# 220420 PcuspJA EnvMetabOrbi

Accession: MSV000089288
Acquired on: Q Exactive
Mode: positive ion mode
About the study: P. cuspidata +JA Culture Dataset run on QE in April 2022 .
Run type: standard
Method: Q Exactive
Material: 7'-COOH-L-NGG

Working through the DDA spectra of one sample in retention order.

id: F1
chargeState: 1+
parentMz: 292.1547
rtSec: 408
128.0708,100.00 C6H10NO2+
144.0657,90.72 C6H10NO3+
149.0963,81.88 C10H13O+
156.0657,61.87 C7H10NO3+
292.1546,59.72 precursor
121.0649,28.05 C8H9O+
131.0857,20.75 C10H11+
84.0446,20.01 C4H6NO+
121.1013,18.63
98.0602,13.48 C5H8NO+
93.0700,11.02 C7H9+
274.1442,9.08 C16H20NO3+ (loss of H2O)
198.0765,6.97 C9H12NO4+ (loss of C7H10)
170.0813,5.11 C8H12NO3+
Annotation: Ion formula C16H22NO4+; adduct and structure open. Class: Carboxylic acids and derivatives. (p = 1.00)

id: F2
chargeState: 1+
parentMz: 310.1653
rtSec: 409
149.0963,100.00 C10H13O+
128.0707,53.47 C6H10NO2+
144.0657,40.36 C6H10NO3+
121.1013,34.94
156.0656,34.59 C7H10NO3+
84.0446,27.03 C4H6NO+
130.0500,26.34 C5H8NO3+
93.0700,23.50 C7H9+
278.1389,23.34 C15H20NO4+ (loss of CH4O)
142.0500,22.86 C6H8NO3+
137.0962,22.38
292.1546,22.09 C16H22NO4+ (loss of H2O)
114.0551,21.80 C5H8NO2+
131.0857,21.80 C10H11+
Annotation: Ion formula C16H24NO5+; adduct and structure open. (p = 1.00)

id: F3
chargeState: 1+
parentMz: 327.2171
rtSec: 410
109.0650,100.00 C7H9O+
309.2065,56.05 C18H29O4+ (loss of H2O)
169.1224,40.43 C10H17O2+
151.1120,34.64 C10H15O+
97.0649,34.52 C6H9O+
291.1958,33.11 C18H27O3+ (loss of 2 H2O)
81.0701,32.08 C6H9+
93.0700,27.03 C7H9+
85.0650,25.39 C5H9O+
205.1225,22.89
129.0911,21.45 C7H13O2+
121.1013,19.90
111.0807,19.62 C7H11O+
107.0856,19.52 C8H11+
Annotation: Ion formula C18H31O5+; adduct and structure open. (p = 0.96)

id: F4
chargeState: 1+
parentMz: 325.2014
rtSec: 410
247.1695,100.00 C16H23O2+ (loss of C2H6O3)
165.0913,96.58 C10H13O2+
189.1277,93.12 C13H17O+
229.1589,82.67 C16H21O+ (loss of C2H8O4)
171.1169,72.51 C13H15+
151.0755,67.68 C9H11O2+
95.0856,65.19 C7H11+
123.0805,56.54 C8H11O+
81.0701,47.85 C6H9+
187.1482,46.95 C14H19+
119.0856,43.53 C9H11+
307.1904,36.77 C18H27O4+ (loss of H2O)
105.0702,35.55 C8H9+
147.1168,34.33 C11H15+
Annotation: Ion formula C18H29O5+; adduct and structure open. (p = 0.99)

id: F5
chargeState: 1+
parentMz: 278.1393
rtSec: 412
149.0963,100.00 C10H13O+
278.1393,60.06 precursor
130.0500,49.44 C5H8NO3+
121.1013,46.63
114.0551,34.72 C5H8NO2+
84.0446,34.45 C4H6NO+
121.0649,30.96 C8H9O+
137.0963,30.52
93.0700,29.30 C7H9+
142.0501,25.15 C6H8NO3+
131.0858,23.01 C10H11+
136.0757,10.87 C8H10NO+
107.0856,8.62 C8H11+
260.1284,8.49 C15H18NO3+ (loss of H2O)
Annotation: Ion formula C15H20NO4+; adduct and structure open. (p = 1.00) May be an in-source fragment of F2.

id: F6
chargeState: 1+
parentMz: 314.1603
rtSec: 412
148.0607,100.00 C5H10NO4+
93.0701,66.99 C7H9+
121.1014,51.51
130.0501,45.41 C5H8NO3+
84.0446,27.51 C4H6NO+
75.0443,17.30 C3H7O2+
314.1603,16.74 precursor
102.0552,16.47 C4H8NO2+
111.0807,9.56 C7H11O+
149.0963,6.25 C10H13O+
139.1117,4.42 C9H15O+
95.0855,3.59 C7H11+
160.0604,3.51
219.1379,3.48
Annotation: [M+H]+ of C15H23NO6; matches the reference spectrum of CC(=CCNC(CCC(=O)O)C(=O)O)CCC=C(C)C(=O)O.

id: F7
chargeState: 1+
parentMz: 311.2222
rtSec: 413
207.1383,100.00 C13H19O2+
311.2221,74.61 precursor
293.2117,72.56 C18H29O3+ (loss of H2O)
189.1276,51.86
275.2010,26.25 C18H27O2+ (loss of 2 H2O)
147.1170,20.36 C11H15+
171.1170,19.68 C13H15+
145.1012,18.54 C11H13+
119.0858,18.47 C9H11+
81.0702,16.69 C6H9+
121.1013,13.34
93.0700,12.79 C7H9+
257.1906,12.11 C18H25O+ (loss of 3 H2O)
155.1070,11.36 C9H15O2+
Annotation: Ion formula C18H31O4+; adduct and structure open. (p = 0.99)

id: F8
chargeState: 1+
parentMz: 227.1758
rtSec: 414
100.1122,100.00 C6H14N+
227.1758,53.32 precursor
209.1652,31.84 C12H21N2O+ (loss of H2O)
90.9768,29.30
158.9644,4.44
83.0856,3.49
Annotation: Ion formula C12H23N2O2+; adduct and structure open. (p = 1.00)

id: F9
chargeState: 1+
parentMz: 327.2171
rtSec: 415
309.2066,100.00 C18H29O4+ (loss of H2O)
291.1954,81.20 C18H27O3+ (loss of 2 H2O)
97.0649,66.80 C6H9O+
169.1226,60.89 C10H17O2+
81.0700,58.11 C6H9+
273.1853,52.73 C18H25O2+ (loss of 3 H2O)
151.1120,52.05 C10H15O+
205.1227,41.75
85.0650,41.02 C5H9O+
187.1122,39.09
119.0856,38.60 C9H11+
109.0648,38.23 C7H9O+
93.0701,36.52 C7H9+
107.0858,32.18 C8H11+
Annotation: Ion formula C18H31O5+; adduct and structure open. (p = 1.00)

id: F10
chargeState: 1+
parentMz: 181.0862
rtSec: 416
181.0860,100.00 precursor
135.0805,98.73 C9H11O+ (loss of CH2O2)
113.0234,39.75 C5H5O3+ (loss of C5H8)
107.0856,19.23 C8H11+ (loss of C2H2O3)
163.0754,8.05 C10H11O2+ (loss of H2O)
153.0913,7.75 C9H13O2+ (loss of CO)
79.0545,4.96 C6H7+
151.0752,4.61 C9H11O2+ (loss of CH2O)
85.0287,4.50 C4H5O2+ (loss of C6H8O)
95.0857,4.38 C7H11+ (loss of C3H2O3)
123.0805,4.20 C8H11O+ (loss of C2H2O2)
109.0647,3.51
91.0543,3.19
Annotation: Ion formula C10H13O3+; adduct and structure open. (p = 1.00)

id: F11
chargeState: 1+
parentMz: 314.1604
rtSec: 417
148.0606,100.00 C5H10NO4+
93.0701,73.39 C7H9+
121.1013,48.12
130.0500,39.11 C5H8NO3+
84.0446,23.93 C4H6NO+
102.0550,17.42 C4H8NO2+
314.1605,12.43 precursor
75.0443,11.54 C3H7O2+
111.0807,9.95 C7H11O+
269.1743,5.67
149.0965,4.87 C10H13O+
81.0700,4.02 C6H9+
123.0800,3.56 C8H11O+
95.0855,3.34 C7H11+
Annotation: Level 2: C15H23NO6 | [M+H]+ | C(=O)(O)C(C)=CCCC(C)=CCNC(CCC(=O)O)C(=O)O

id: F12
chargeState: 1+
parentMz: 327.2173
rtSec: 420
85.0650,100.00 C5H9O+
81.0702,81.30 C6H9+
309.2065,80.42 C18H29O4+ (loss of H2O)
93.0700,80.37 C7H9+
291.1958,66.50 C18H27O3+ (loss of 2 H2O)
327.2171,60.99 precursor
97.0649,48.90 C6H9O+
151.1119,44.38 C10H15O+
129.0911,41.65 C7H13O2+
169.1223,37.30 C10H17O2+
273.1854,34.94 C18H25O2+ (loss of 3 H2O)
121.1012,34.40
139.1119,31.76 C9H15O+
205.1225,31.18
Annotation: Ion formula C18H31O5+; adduct and structure open. (p = 1.00)

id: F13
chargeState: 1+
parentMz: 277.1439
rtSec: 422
161.0599,100.00 C10H9O2+
173.0600,99.07 C11H9O2+
241.1225,68.26 C16H17O2+ (loss of 2 H2O)
223.1121,61.23 C16H15O+ (loss of 3 H2O)
81.0701,58.54 C6H9+
199.1118,35.57 C14H15O+ (loss of C2H6O3)
259.1332,32.54 C16H19O3+ (loss of H2O)
195.1170,30.49 C15H15+ (loss of CH6O4)
197.0963,18.30 C14H13O+ (loss of C2H8O3)
205.1016,18.07 C16H13+ (loss of H8O4)
147.0443,17.70 C9H7O2+
145.0650,17.44 C10H9O+
199.0757,15.83 C13H11O2+ (loss of C3H10O2)
157.0650,12.82 C11H9O+
Annotation: Ion formula C16H21O4+; adduct and structure open. (p = 1.00)

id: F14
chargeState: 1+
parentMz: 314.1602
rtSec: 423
148.0606,100.00 C5H10NO4+
93.0700,73.14 C7H9+
130.0501,50.54 C5H8NO3+
121.1014,50.24
84.0446,28.08 C4H6NO+
102.0551,20.95 C4H8NO2+
314.1606,16.86 precursor
75.0444,14.78 C3H7O2+
111.0808,11.30 C7H11O+
269.1752,9.13
149.0965,5.38 C10H13O+
91.0543,4.89 C7H7+
139.1122,3.62 C9H15O+
81.0701,3.36 C6H9+
Annotation: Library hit: CC(=CCNC(CCC(=O)O)C(=O)O)CCC=C(C)C(=O)O; C15H23NO6; [M+H]+.

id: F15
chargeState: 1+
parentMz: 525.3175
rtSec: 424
149.0963,100.00 C10H13O+
278.1392,44.80 C15H20NO4+
462.2496,38.04 C25H36NO7+ (loss of C2H9NO)
121.1013,25.76
444.2386,25.05 C25H34NO6+ (loss of C2H11NO2)
93.0700,24.89 C7H9+
130.0502,16.05 C5H8NO3+
161.0961,15.44 C11H13O+
296.1499,13.90 C15H22NO5+
290.1393,12.43 C16H20NO4+
131.0857,11.19 C10H11+
308.1515,9.56
480.2595,9.33 C25H38NO8+ (loss of C2H7N)
426.2260,8.65
Annotation: Ion formula C27H45N2O8+; adduct and structure open. (p = 0.99)

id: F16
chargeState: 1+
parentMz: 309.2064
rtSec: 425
309.2060,100.00 precursor
97.0649,65.72 C6H9O+
291.1957,59.03 C18H27O3+ (loss of H2O)
175.1118,46.46 C12H15O+
187.1119,44.07
273.1852,37.65 C18H25O2+ (loss of 2 H2O)
205.1224,36.50 C13H17O2+
203.1433,27.59 C14H19O+
81.0701,24.68 C6H9+
93.0700,23.62 C7H9+
261.1856,23.44 C17H25O2+ (loss of CH4O2)
119.0857,18.23 C9H11+
145.1011,17.61 C11H13+
85.0650,17.50 C5H9O+
Annotation: Ion formula C18H29O4+; adduct and structure open. (p = 0.99)

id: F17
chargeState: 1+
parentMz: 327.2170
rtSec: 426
309.2064,100.00 C18H29O4+ (loss of H2O)
97.0650,57.28 C6H9O+
291.1957,50.39 C18H27O3+ (loss of 2 H2O)
109.0649,38.28 C7H9O+
93.0701,33.03 C7H9+
273.1852,32.28 C18H25O2+ (loss of 3 H2O)
205.1227,31.86
175.1119,27.10 C12H15O+
85.0650,26.66 C5H9O+
81.0701,26.59 C6H9+
187.1122,26.25
261.1852,17.43 C17H25O2+ (loss of CH6O3)
121.1015,16.93
145.1011,16.59 C11H13+
Annotation: Ion formula C18H31O5+; adduct and structure open. (p = 0.96)

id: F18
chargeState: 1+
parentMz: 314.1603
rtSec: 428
148.0606,100.00 C5H10NO4+
93.0700,73.58 C7H9+
130.0500,45.70 C5H8NO3+
121.1013,44.78
84.0447,25.54 C4H6NO+
75.0444,18.71 C3H7O2+
102.0551,16.88 C4H8NO2+
314.1605,16.04 precursor
111.0806,12.45 C7H11O+
149.0963,6.32 C10H13O+
91.0542,4.63 C7H7+
79.0546,3.58 C6H7+
Annotation: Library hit: OC(=O)C(C)=CCCC(C)=CCNC(CCC(=O)O)C(=O)O; C15H23NO6; [M+H]+.

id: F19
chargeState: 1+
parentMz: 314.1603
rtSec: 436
148.0606,100.00 C5H10NO4+
93.0700,72.66 C7H9+
121.1013,47.78
130.0501,46.53 C5H8NO3+
84.0446,30.59 C4H6NO+
102.0552,22.05 C4H8NO2+
75.0444,18.03 C3H7O2+
314.1607,13.35 precursor
111.0804,11.86 C7H11O+
149.0966,4.46 C10H13O+
95.0495,3.22 C6H7O+
Annotation: C15H23NO6, [M+H]+, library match (level 2). SMILES CC(=CCNC(CCC(=O)O)C(=O)O)CCC=C(C)C(=O)O

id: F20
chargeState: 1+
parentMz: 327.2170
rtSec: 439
85.0650,100.00 C5H9O+
327.2167,91.85 precursor
93.0700,78.61 C7H9+
81.0701,67.77 C6H9+
309.2063,64.94 C18H29O4+ (loss of H2O)
291.1957,58.01 C18H27O3+ (loss of 2 H2O)
111.0806,47.09 C7H11O+
129.0911,46.29 C7H13O2+
121.1014,45.97
139.1118,41.28 C9H15O+
169.1223,37.52 C10H17O2+
171.1015,35.25 C9H15O3+
205.1222,34.30
151.1121,29.83 C10H15O+
Annotation: Ion formula C18H31O5+; adduct and structure open. (p = 1.00)
